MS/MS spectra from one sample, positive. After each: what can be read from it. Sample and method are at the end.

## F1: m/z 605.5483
605.550(100)(precursor) 95.085(66)(C7H11+) 109.101(49)(C8H13+) 97.101(35)(C7H13+) 121.101(25)(C9H13+) 135.117(25)(C10H15+) 123.117(24)(C9H15+) 265.253(21)(C18H33O+) 111.117(18)(C8H15+) 149.132(14)(C11H17+).
Annotation: Ion formula C39H73O4+; adduct and structure open. Class: Glycerolipids. Estimated probability 0.96. Retention 1725 s.

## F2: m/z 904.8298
605.550(100)(C39H73O4+) 603.534(45)(C39H71O4+) 577.519(20)(C37H69O4+) 631.565(19)(C41H75O4+) 265.252(16)(C18H33O+) 95.085(11)(C7H11+) 109.101(8)(C8H13+) 121.101(7)(C9H13+) 97.101(6)(C7H13+) 135.117(6)(C10H15+).
Annotation: Level 3: TG 54:2 | C57H106O6 | [M+NH4]+. Only the total of carbons and double bonds is known. Retention 1726 s.

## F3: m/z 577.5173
577.519(100)(precursor) 95.085(65)(C7H11+) 109.101(45)(C8H13+) 97.101(28)(C7H13+) 135.117(27)(C10H15+) 121.101(27)(C9H13+) 123.117(22)(C9H15+) 265.253(21)(C18H33O+) 239.237(15)(C16H31O+) 149.133(14)(C11H17+).
Annotation: Ion formula C37H69O4+; adduct and structure open. Class: Glycerolipids. Estimated probability 1.00. Retention 1727 s.

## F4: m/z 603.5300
603.535(100)(precursor) 265.253(24)(C18H33O+) 95.085(16)(C7H11+) 135.117(13)(C10H15+) 121.101(12)(C9H13+) 109.101(11)(C8H13+) 97.101(10)(C7H13+) 247.242(10)(C18H31+) 149.133(7)(C11H17+) 123.117(5)(C9H15+).
Annotation: Ion formula C39H71O4+; adduct and structure open. Class: Glycerolipids. Estimated probability 1.00. Co-elutes with F2, which gives this ion as a fragment: possibly formed in the source. Retention 1727 s.

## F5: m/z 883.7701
883.773(100)(precursor) 599.501(13)(C37H68NaO4+) 577.519(12)(C37H69O4+) 627.532(12)(C39H72NaO4+) 605.551(11)(C39H73O4+) 579.535(10)(C37H71O4+) 601.517(9) 606.554(4) 600.505(4) 578.523(4).
Annotation: Likely formula C55H104O6 ([M+Na]+, ion C55H104NaO6+). Class: Glycerolipids. Estimated probability 0.99. Retention 1728 s.

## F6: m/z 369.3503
369.352(100)(precursor) 161.133(19)(C12H17+) 147.117(19)(C11H15+) 135.117(14)(C10H15+) 175.148(9)(C13H19+) 109.101(9)(C8H13+) 149.132(9)(C11H17+) 259.242(8)(C19H31+) 95.085(8)(C7H11+) 215.179(8)(C16H23+).
Annotation: Ion formula C27H45+; adduct and structure open. Class: Steroids and steroid derivatives. Estimated probability 1.00. Retention 1729 s.

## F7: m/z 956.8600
657.581(100)(C43H77O4+) 603.535(39)(C39H71O4+) 95.085(37)(C7H11+) 631.566(35)(C41H75O4+) 629.550(29)(C41H73O4+) 109.101(25)(C8H13+) 658.586(24) 121.101(23)(C9H13+) 265.252(23)(C18H33O+) 135.117(20)(C10H15+).
Annotation: triacylglycerol; TG 58:4; C61H110O6; [M+NH4]+. Retention 1732 s.

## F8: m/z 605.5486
605.550(100)(precursor) 95.085(51)(C7H11+) 109.101(37)(C8H13+) 97.101(29)(C7H13+) 135.117(27)(C10H15+) 121.101(24)(C9H13+) 123.117(19)(C9H15+) 265.252(19)(C18H33O+) 111.117(15)(C8H15+) 149.132(12)(C11H17+).
Annotation: Ion formula C39H73O4+; adduct and structure open. Class: Glycerolipids. Estimated probability 0.96. Retention 1734 s.

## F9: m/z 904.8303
605.550(100)(C39H73O4+) 603.534(58)(C39H71O4+) 631.566(28)(C41H75O4+) 577.519(21)(C37H69O4+) 95.085(17)(C7H11+) 265.252(16)(C18H33O+) 579.534(13)(C37H71O4+) 109.101(12)(C8H13+) 121.101(10)(C9H13+) 135.117(10)(C10H15+).
Annotation: Lipid: TG 54:2 (C57H106O6, [M+NH4]+). Retention 1735 s.

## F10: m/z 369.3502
369.352(100)(precursor) 161.132(13)(C12H17+) 147.117(13)(C11H15+) 135.117(10)(C10H15+) 175.148(7)(C13H19+) 149.132(6)(C11H17+) 109.101(6)(C8H13+) 243.211(6)(C18H27+) 259.242(5)(C19H31+) 215.179(5)(C16H23+).
Annotation: Ion formula C27H45+; adduct and structure open. Class: Steroids and steroid derivatives. Estimated probability 1.00. Retention 1738 s.

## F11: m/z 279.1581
149.023(100)(C8H5O3+) 279.155(12).
Annotation: Likely formula C16H22O4 ([M+H]+, ion C16H23O4+). Class: Benzene and substituted derivatives. Estimated probability 0.95. Retention 1738 s.
Structure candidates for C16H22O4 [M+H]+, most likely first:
  0.29 Diisobutyl phthalate, CC(C)COC(=O)c1ccccc1C(=O)OCC(C)C
  0.07 Octyl hydrogen phthalate, CCCCCCCCOC(=O)c1ccccc1C(=O)O
  0.06 Dibutyl phthalate, CCCCOC(=O)c1ccccc1C(=O)OCCCC
  0.58 none of these

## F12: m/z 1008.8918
709.612(100)(C47H81O4+) 603.534(47)(C39H71O4+) 95.085(43)(C7H11+) 121.101(40)(C9H13+) 135.117(35)(C10H15+) 109.101(33)(C8H13+) 265.252(27)(C18H33O+) 93.069(20)(C7H9+) 149.132(19)(C11H17+) 371.330(16)(C26H43O+).
Annotation: [M+NH4]+ of TG 62:6, C65H114O6 (rule-based lipid annotation). Sum composition; the individual chains are not resolved. Retention 1739 s.

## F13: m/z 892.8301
593.550(100)(C38H73O4+) 605.550(71)(C39H73O4+) 591.535(71)(C38H71O4+) 619.566(48)(C40H75O4+) 577.519(38)(C37H69O4+) 95.085(23)(C7H11+) 109.101(18)(C8H13+) 565.519(15)(C36H69O4+) 265.252(14)(C18H33O+) 97.101(13)(C7H13+).
Annotation: [M+NH4]+ of TG 53:1, C56H106O6 (rule-based lipid annotation). Sum composition; the individual chains are not resolved. Retention 1739 s.

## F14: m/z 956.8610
605.550(100)(C39H73O4+) 657.581(68)(C43H77O4+) 655.566(61)(C43H75O4+) 95.085(42)(C7H11+) 606.553(38) 109.101(31)(C8H13+) 658.585(31) 121.101(31)(C9H13+) 135.117(28)(C10H15+) 656.569(27).
Annotation: [M+NH4]+ of TG 58:4, C61H110O6 (rule-based lipid annotation). Retention 1740 s.

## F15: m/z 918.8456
619.566(100)(C40H75O4+) 605.550(32)(C39H73O4+) 591.535(30)(C38H71O4+) 617.550(29)(C40H73O4+) 645.581(26)(C42H77O4+) 95.085(24)(C7H11+) 603.534(24)(C39H71O4+) 631.565(22)(C41H75O4+) 620.569(19) 109.101(19)(C8H13+).
Annotation: triacylglycerol; TG 55:2; C58H108O6; [M+NH4]+. Retention 1741 s.

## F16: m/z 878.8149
579.534(100)(C37H71O4+) 577.518(91)(C37H69O4+) 605.550(79)(C39H73O4+) 607.566(28)(C39H75O4+) 95.085(23)(C7H11+) 341.305(19)(C21H41O3+) 109.101(17)(C8H13+) 313.273(15)(C19H37O3+) 239.237(13)(C16H31O+) 265.252(11)(C18H33O+).
Annotation: triacylglycerol; TG 52:1; C55H104O6; [M+NH4]+. Only the total of carbons and double bonds is known. Retention 1741 s.

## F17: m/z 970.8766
672.601(100) 95.085(49)(C7H11+) 121.101(34)(C9H13+) 109.101(33)(C8H13+) 671.597(31)(C44H79O4+) 135.117(27)(C10H15+) 97.101(23)(C7H13+) 658.586(22)(C43H78O4+•) 265.252(21)(C18H33O+) 123.117(20)(C9H15+).
Annotation: triacylglycerol; TG 59:4; C62H112O6; [M+NH4]+. Retention 1747 s.

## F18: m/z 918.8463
619.566(100)(C40H75O4+) 617.550(53)(C40H73O4+) 605.550(52)(C39H73O4+) 645.582(27)(C42H77O4+) 95.085(26)(C7H11+) 591.535(22)(C38H71O4+) 603.534(20)(C39H71O4+) 109.101(19)(C8H13+) 265.252(18)(C18H33O+) 135.117(16)(C10H15+).
Annotation: Level 3: TG 55:2 | C58H108O6 | [M+NH4]+. Only the total of carbons and double bonds is known. Retention 1750 s.

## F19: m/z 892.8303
591.535(100)(C38H71O4+) 593.550(81)(C38H73O4+) 619.566(73)(C40H75O4+) 605.551(57)(C39H73O4+) 579.534(37)(C37H71O4+) 577.519(29)(C37H69O4+) 95.085(26)(C7H11+) 109.101(19)(C8H13+) 97.101(14)(C7H13+) 123.117(12)(C9H15+).
Annotation: Level 3: TG 53:1 | C56H106O6 | [M+NH4]+. Retention 1751 s.

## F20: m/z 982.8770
605.550(100)(C39H73O4+) 681.582(40)(C45H77O4+) 95.085(40)(C7H11+) 683.597(39)(C45H79O4+) 659.598(34)(C43H79O4+) 121.101(31)(C9H13+) 109.101(29)(C8H13+) 339.289(25)(C21H39O3+) 135.117(23)(C10H15+) 341.305(23)(C21H41O3+).
Annotation: Level 3: TG 60:5 | C63H112O6 | [M+NH4]+. Sum composition; the individual chains are not resolved. Retention 1752 s.

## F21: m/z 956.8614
633.582(100)(C41H77O4+) 579.534(68)(C37H71O4+) 655.566(51)(C43H75O4+) 95.085(42)(C7H11+) 341.305(30)(C21H41O3+) 109.101(30)(C8H13+) 683.598(30)(C45H79O4+) 121.101(29)(C9H13+) 657.581(28)(C43H77O4+) 605.550(24)(C39H73O4+).
Annotation: Lipid: TG 58:4 (C61H110O6, [M+NH4]+). Only the total of carbons and double bonds is known. Retention 1753 s.

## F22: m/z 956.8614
633.618(100)(C42H81O3+) 939.858(92)(C61H113NO5+•) 579.574(41)(C41H73N+•) 655.627(28)(C44H81NO2+•) 683.653(16)(C43H87O5+) 657.590(14) 605.590(13)(C43H75N+•) 921.901(11) 607.635(10) 627.583(8).
Annotation: Ion formula C61H114NO6+; adduct and structure open. Class: Glycerolipids. Estimated probability 0.93. Retention 1753 s.

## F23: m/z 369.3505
369.352(100)(precursor) 161.133(20)(C12H17+) 147.117(18)(C11H15+) 135.117(14)(C10H15+) 175.148(11)(C13H19+) 149.133(10)(C11H17+) 109.101(10)(C8H13+) 215.180(9)(C16H23+) 243.211(8)(C18H27+) 95.085(8)(C7H11+).
Annotation: Ion formula C27H45+; adduct and structure open. Class: Steroids and steroid derivatives. Estimated probability 1.00. Retention 1754 s.

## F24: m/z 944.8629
645.582(100)(C42H77O4+) 643.566(57)(C42H75O4+) 95.085(57)(C7H11+) 671.598(43)(C44H79O4+) 109.101(41)(C8H13+) 631.566(39)(C41H75O4+) 619.566(38)(C40H75O4+) 121.101(36)(C9H13+) 617.550(35)(C40H73O4+) 135.117(34)(C10H15+).
Annotation: Level 3: TG 57:3 | C60H110O6 | [M+NH4]+. Retention 1754 s.

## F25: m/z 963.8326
963.835(100)(precursor) 681.580(15) 659.597(12)(C43H79O4+) 682.583(6) 625.517(6) 660.601(6) 603.535(5)(C39H71O4+) 653.548(4) 631.566(4)(C41H75O4+) 709.611(3).
Annotation: Tentative composition C61H112NaO6+. Retention 1759 s.

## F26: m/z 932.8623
633.582(100)(C41H77O4+) 605.551(64)(C39H73O4+) 659.597(57)(C43H79O4+) 577.518(49)(C37H69O4+) 631.564(38)(C41H75O4+) 95.085(24)(C7H11+) 109.101(22)(C8H13+) 97.101(17)(C7H13+) 661.614(17)(C43H81O4+) 123.117(12)(C9H15+).
Annotation: [M+NH4]+ of TG 56:2, C59H110O6 (rule-based lipid annotation). Only the total of carbons and double bonds is known. Retention 1760 s.

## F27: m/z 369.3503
369.352(100)(precursor) 161.132(14)(C12H17+) 147.117(12)(C11H15+) 135.117(10)(C10H15+) 175.148(7)(C13H19+) 149.132(6)(C11H17+) 243.211(6)(C18H27+) 109.101(6)(C8H13+) 257.226(6)(C19H29+) 215.179(5)(C16H23+).
Annotation: Ion formula C27H45+; adduct and structure open. Class: Steroids and steroid derivatives. Estimated probability 1.00. Retention 1761 s.

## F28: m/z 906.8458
605.550(100)(C39H73O4+) 633.582(53)(C41H77O4+) 607.566(48)(C39H75O4+) 579.534(26)(C37H71O4+) 95.085(18)(C7H11+) 577.520(16)(C37H69O4+) 109.101(14)(C8H13+) 551.503(9)(C35H67O4+) 123.117(9)(C9H15+) 97.101(8)(C7H13+).
Annotation: Lipid: TG 54:1 (C57H108O6, [M+NH4]+). Sum composition; the individual chains are not resolved. Retention 1763 s.

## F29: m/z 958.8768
659.597(100)(C43H79O4+) 660.601(51) 603.535(35)(C39H71O4+) 95.085(31)(C7H11+) 687.628(28)(C45H83O4+) 265.253(25)(C18H33O+) 631.566(22)(C41H75O4+) 109.101(22)(C8H13+) 685.612(21)(C45H81O4+) 121.101(20)(C9H13+).
Annotation: [M+NH4]+ of TG 58:3, C61H112O6 (rule-based lipid annotation). Sum composition; the individual chains are not resolved. Retention 1766 s.

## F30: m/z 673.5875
305.245(100)(C18H34NaO2+) 673.589(83)(precursor) 369.352(32)(C27H45+) 147.117(11)(C11H15+) 161.133(10)(C12H17+) 135.117(6)(C10H15+) 149.132(6)(C11H17+) 175.148(6)(C13H19+) 95.085(5)(C7H11+) 109.101(5)(C8H13+).
Annotation: Likely formula C45H78O2 ([M+Na]+, ion C45H78NaO2+). Class: Steroids and steroid derivatives. Estimated probability 0.96. Retention 1767 s.

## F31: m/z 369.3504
369.352(100)(precursor) 161.132(14)(C12H17+) 147.117(12)(C11H15+) 135.117(10)(C10H15+) 175.148(7)(C13H19+) 149.132(7)(C11H17+) 109.101(6)(C8H13+) 243.211(6)(C18H27+) 215.180(5)(C16H23+) 259.242(5)(C19H31+).
Annotation: Ion formula C27H45+; adduct and structure open. Class: Steroids and steroid derivatives. Estimated probability 1.00. Retention 1772 s.

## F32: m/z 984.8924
685.612(100)(C45H81O4+) 95.085(49)(C7H11+) 687.628(39)(C45H83O4+) 109.101(33)(C8H13+) 659.596(31)(C43H79O4+) 121.101(31)(C9H13+) 135.117(31)(C10H15+) 713.645(28)(C47H85O4+) 605.550(26)(C39H73O4+) 265.252(25)(C18H33O+).
Annotation: [M+NH4]+ of TG 60:4, C63H114O6 (rule-based lipid annotation). Retention 1772 s.

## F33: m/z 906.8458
605.550(100)(C39H73O4+) 607.565(64)(C39H75O4+) 633.581(42)(C41H77O4+) 577.518(24)(C37H69O4+) 95.085(16)(C7H11+) 579.534(16)(C37H71O4+) 109.101(12)(C8H13+) 265.252(10)(C18H33O+) 97.101(9)(C7H13+) 123.117(8)(C9H15+).
Annotation: Lipid: TG 54:1 (C57H108O6, [M+NH4]+). Sum composition; the individual chains are not resolved. Retention 1774 s.

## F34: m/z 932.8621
633.582(100)(C41H77O4+) 631.566(81)(C41H75O4+) 661.614(63)(C43H81O4+) 659.597(48)(C43H79O4+) 605.551(45)(C39H73O4+) 95.085(38)(C7H11+) 607.566(35)(C39H75O4+) 603.535(34)(C39H71O4+) 109.101(30)(C8H13+) 121.101(23)(C9H13+).
Annotation: Lipid: TG 56:2 (C59H110O6, [M+NH4]+). Only the total of carbons and double bonds is known. Retention 1779 s.

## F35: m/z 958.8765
659.597(100)(C43H79O4+) 657.581(79)(C43H77O4+) 661.614(67)(C43H81O4+) 687.628(60)(C45H83O4+) 685.612(55)(C45H81O4+) 95.085(54)(C7H11+) 633.582(44)(C41H77O4+) 109.101(41)(C8H13+) 121.101(33)(C9H13+) 135.117(32)(C10H15+).
Annotation: Level 3: TG 58:3 | C61H112O6 | [M+NH4]+. Retention 1780 s.

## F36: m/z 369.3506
369.352(100)(precursor) 161.132(13)(C12H17+) 147.117(12)(C11H15+) 135.117(10)(C10H15+) 175.148(6)(C13H19+) 243.211(6)(C18H27+) 149.132(6)(C11H17+) 109.101(6)(C8H13+) 259.242(5)(C19H31+) 215.179(5)(C16H23+).
Annotation: Ion formula C27H45+; adduct and structure open. Class: Steroids and steroid derivatives. Estimated probability 1.00. Retention 1781 s.

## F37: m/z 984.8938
633.581(100)(C41H77O4+) 685.612(72)(C45H81O4+) 95.085(62)(C7H11+) 683.597(52)(C45H79O4+) 109.101(47)(C8H13+) 711.629(37)(C47H83O4+) 687.628(36)(C45H83O4+) 121.101(35)(C9H13+) 655.565(33)(C43H75O4+) 605.550(31)(C39H73O4+).
Annotation: Lipid: TG 60:4 (C63H114O6, [M+NH4]+). Retention 1782 s.

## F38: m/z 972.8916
673.612(100)(C44H81O4+) 95.085(31)(C7H11+) 701.643(28)(C46H85O4+) 603.533(24)(C39H71O4+) 575.502(24)(C37H67O4+) 687.628(23)(C45H83O4+) 109.101(22)(C8H13+) 265.252(19)(C18H33O+) 121.101(19)(C9H13+) 135.117(18)(C10H15+).
Annotation: Lipid: TG 59:3 (C62H114O6, [M+NH4]+). Sum composition; the individual chains are not resolved. Retention 1786 s.

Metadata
Organism: Homo sapiens
Instrument: LTQ Orbitrap Velos
Extract: chloroform/methanol lipid phase (MPLEx)
Method: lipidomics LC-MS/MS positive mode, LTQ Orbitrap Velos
Time: 48 h
Material: hepatocarcinoma cell line cells
Treatment: Ebola virus infection
Dataset: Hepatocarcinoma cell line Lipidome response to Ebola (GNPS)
